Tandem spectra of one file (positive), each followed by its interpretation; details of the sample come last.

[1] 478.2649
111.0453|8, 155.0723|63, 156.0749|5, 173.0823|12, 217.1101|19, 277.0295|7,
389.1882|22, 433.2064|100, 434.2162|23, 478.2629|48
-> The ion is C20H41NNaO10+. This ion alone may not settle the call. Observed at 162 s.
Peak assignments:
111.0453 C6H7O2+
173.0823 C8H13O4+
217.1101 C13H15NO2+•
433.2064 C18H34NaO10+ loss of C2H7N
478.2629 C20H41NNaO10+ precursor

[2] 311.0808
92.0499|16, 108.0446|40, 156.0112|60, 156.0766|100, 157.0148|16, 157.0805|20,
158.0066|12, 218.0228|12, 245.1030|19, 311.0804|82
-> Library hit: Sulfadoxine; C12H14N4O4S; [M+H]+; COc1ncnc(NS(=O)(=O)c2ccc(N)cc2)c1OC. Alternative with the same formula: Sulfadimethoxine (COc1cc(NS(=O)(=O)c2ccc(N)cc2)nc(OC)n1). Belongs to Benzenoids / Benzene and substituted derivatives. Observed at 200 s.
Peak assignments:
92.0499 C6H6N+
108.0446 C6H6NO+
156.0112 C4H4N4OS+•
311.0804 C12H15N4O4S+ precursor

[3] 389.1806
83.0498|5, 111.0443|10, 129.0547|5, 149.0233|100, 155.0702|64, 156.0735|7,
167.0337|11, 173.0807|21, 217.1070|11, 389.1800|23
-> The ion is C18H29O9+. Possibly formed in the source. Observed at 259 s.
Peak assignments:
83.0498 C5H7O+
111.0443 C6H7O2+
129.0547 C6H9O3+
149.0233 C8H5O3+
389.1800 C18H29O9+ precursor

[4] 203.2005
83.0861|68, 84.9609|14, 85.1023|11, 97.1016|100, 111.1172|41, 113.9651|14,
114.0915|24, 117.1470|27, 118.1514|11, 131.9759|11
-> Ion C12H27O2+, likely [M+H]+ of C12H26O2; structure open. Class: Fatty Acyls. Observed at 273 s.
Peak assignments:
83.0861 C6H11+ loss of C6H16O2
85.1023 C6H13+ loss of C6H14O2
97.1016 C7H13+ loss of C5H14O2
111.1172 C8H15+ loss of C4H12O2
Candidates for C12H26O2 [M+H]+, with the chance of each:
0.09 1,12-Dodecanediol, OCCCCCCCCCCCCO
0.03 10-methylundecane-1,2-diol, CC(C)CCCCCCCC(O)CO
0.88 something else

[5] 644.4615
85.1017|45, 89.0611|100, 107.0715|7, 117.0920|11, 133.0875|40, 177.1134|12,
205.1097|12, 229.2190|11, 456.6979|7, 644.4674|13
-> Ion C31H66NO12+, likely [M+NH4]+ of C31H62O12; structure open. Class: Carboxylic acids and derivatives. Observed at 399 s.
Peak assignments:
85.1017 C6H13+
89.0611 C4H9O2+
107.0715 C4H11O3+
117.0920 C6H13O2+
133.0875 C6H13O3+
177.1134 C8H17O4+
644.4674 C31H66NO12+ precursor
Candidates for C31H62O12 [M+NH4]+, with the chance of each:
0.25 CCCCCCCCCCOCCOCCOCCOCCOCCOCCOCCOCCOCCOCCC(=O)O
0.04 CCCCCCCCCCOCCOCCOCCOCCOCCOCCOCCOCCOCCOCCOC=O (in silico)
0.71 something else

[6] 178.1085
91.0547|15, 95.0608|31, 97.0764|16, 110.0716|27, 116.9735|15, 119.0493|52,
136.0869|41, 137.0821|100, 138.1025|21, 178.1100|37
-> The ion is C8H12N5+. Observed at 538 s.
Peak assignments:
95.0608 C5H7N2+ loss of C3H5N3
97.0764 C5H9N2+ loss of C3H3N3
110.0716 C5H8N3+ loss of C3H4N2
119.0493 C6H5N3+•
136.0869 C7H10N3+ loss of CH2N2
137.0821 C6H9N4+ loss of C2H3N
138.1025 C7H12N3+ loss of CN2
178.1100 C8H12N5+ precursor

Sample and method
Sample origin: Homo sapiens
Acquired on: Q Exactive
Preparation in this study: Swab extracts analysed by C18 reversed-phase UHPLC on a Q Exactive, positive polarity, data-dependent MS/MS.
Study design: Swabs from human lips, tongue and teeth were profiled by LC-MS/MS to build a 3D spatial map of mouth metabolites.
Material: mouth swab
Method: C18 RP-UHPLC, Q Exactive, positive mode
Project: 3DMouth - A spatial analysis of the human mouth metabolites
